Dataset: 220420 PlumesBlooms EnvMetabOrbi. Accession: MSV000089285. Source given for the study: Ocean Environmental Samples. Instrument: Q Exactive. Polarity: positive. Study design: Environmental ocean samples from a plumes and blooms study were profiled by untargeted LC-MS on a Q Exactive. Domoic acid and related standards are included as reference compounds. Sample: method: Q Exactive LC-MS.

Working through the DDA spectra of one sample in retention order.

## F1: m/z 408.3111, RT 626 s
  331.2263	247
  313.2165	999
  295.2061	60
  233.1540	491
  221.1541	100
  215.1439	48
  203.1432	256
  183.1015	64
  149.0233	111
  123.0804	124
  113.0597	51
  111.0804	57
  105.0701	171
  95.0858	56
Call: Composition C24H42NO4+; not identified further.
Peaks: 95.0858 = C7H11+; 105.0701 = C8H9+; 111.0804 = C7H11O+; 113.0597 = C6H9O2+; 123.0804 = C8H11O+; 149.0233 = C8H5O3+; 183.1015 = C10H15O3+; 203.1432 = C14H19O+; 215.1439 = C15H19O+ (loss of C9H23NO3); 221.1541 = C14H21O2+ (loss of C10H21NO2); 233.1540 = C15H21O2+ (loss of C9H21NO2); 295.2061 = C21H27O+ (loss of C3H15NO3); 313.2165 = C21H29O2+ (loss of C3H13NO2); 331.2263 = C21H31O3+ (loss of C3H11NO)

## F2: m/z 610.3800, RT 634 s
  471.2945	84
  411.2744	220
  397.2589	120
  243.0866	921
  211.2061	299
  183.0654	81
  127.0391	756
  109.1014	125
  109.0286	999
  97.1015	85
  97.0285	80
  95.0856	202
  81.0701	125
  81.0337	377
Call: C29H56NO12+; most likely C29H52O12 as [M+NH4]+. No structure assigned. Likely class: Saccharolipids.
Peaks: 81.0337 = C5H5O+; 81.0701 = C6H9+; 95.0856 = C7H11+; 97.0285 = C5H5O2+; 97.1015 = C7H13+; 109.0286 = C6H5O2+; 109.1014 = C8H13+; 127.0391 = C6H7O3+; 183.0654 = C9H11O4+; 211.2061 = C14H27O+; 243.0866 = C11H15O6+

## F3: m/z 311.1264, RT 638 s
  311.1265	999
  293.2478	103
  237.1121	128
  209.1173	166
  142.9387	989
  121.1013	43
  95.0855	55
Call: No annotation.

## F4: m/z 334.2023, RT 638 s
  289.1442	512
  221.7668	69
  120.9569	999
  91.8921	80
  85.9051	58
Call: Unassigned.

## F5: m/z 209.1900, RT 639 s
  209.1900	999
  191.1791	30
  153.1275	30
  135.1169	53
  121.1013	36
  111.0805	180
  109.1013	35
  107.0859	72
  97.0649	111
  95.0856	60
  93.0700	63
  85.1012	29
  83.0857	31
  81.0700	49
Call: Composition C14H25O+; not identified further.
Peaks: 81.0700 = C6H9+ (loss of C8H16O); 83.0857 = C6H11+ (loss of C8H14O); 85.1012 = C6H13+ (loss of C8H12O); 93.0700 = C7H9+ (loss of C7H16O); 95.0856 = C7H11+ (loss of C7H14O); 97.0649 = C6H9O+ (loss of C8H16); 107.0859 = C8H11+ (loss of C6H14O); 109.1013 = C8H13+ (loss of C6H12O); 111.0805 = C7H11O+ (loss of C7H14); 121.1013 = C9H13+ (loss of C5H12O); 135.1169 = C10H15+ (loss of C4H10O); 153.1275 = C10H17O+ (loss of C4H8); 191.1791 = C14H23+ (loss of H2O); 209.1900 = C14H25O+ precursor

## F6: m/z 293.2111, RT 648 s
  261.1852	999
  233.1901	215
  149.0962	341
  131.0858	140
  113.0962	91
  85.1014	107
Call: Composition C18H29O3+; not identified further.
Peaks: 85.1014 = C6H13+; 113.0962 = C7H13O+ (loss of C11H16O2); 131.0858 = C10H11+ (loss of C8H18O3); 149.0962 = C10H13O+ (loss of C8H16O2); 233.1901 = C16H25O+ (loss of C2H4O2); 261.1852 = C17H25O2+ (loss of CH4O)

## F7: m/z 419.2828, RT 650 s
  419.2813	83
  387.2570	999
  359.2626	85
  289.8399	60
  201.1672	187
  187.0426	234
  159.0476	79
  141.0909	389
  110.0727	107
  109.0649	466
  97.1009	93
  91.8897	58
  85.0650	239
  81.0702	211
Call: Best formula C22H42O5S as [M+H]+; not identified further.
Peaks: 81.0702 = C6H9+; 85.0650 = C5H9O+; 97.1009 = C7H13+; 109.0649 = C7H9O+; 141.0909 = C8H13O2+; 159.0476 = C7H11O2S+; 187.0426 = C8H11O3S+; 201.1672 = C12H25S+; 359.2626 = C20H39O3S+ (loss of C2H4O2); 387.2570 = C21H39O4S+ (loss of CH4O); 419.2813 = C22H43O5S+ precursor
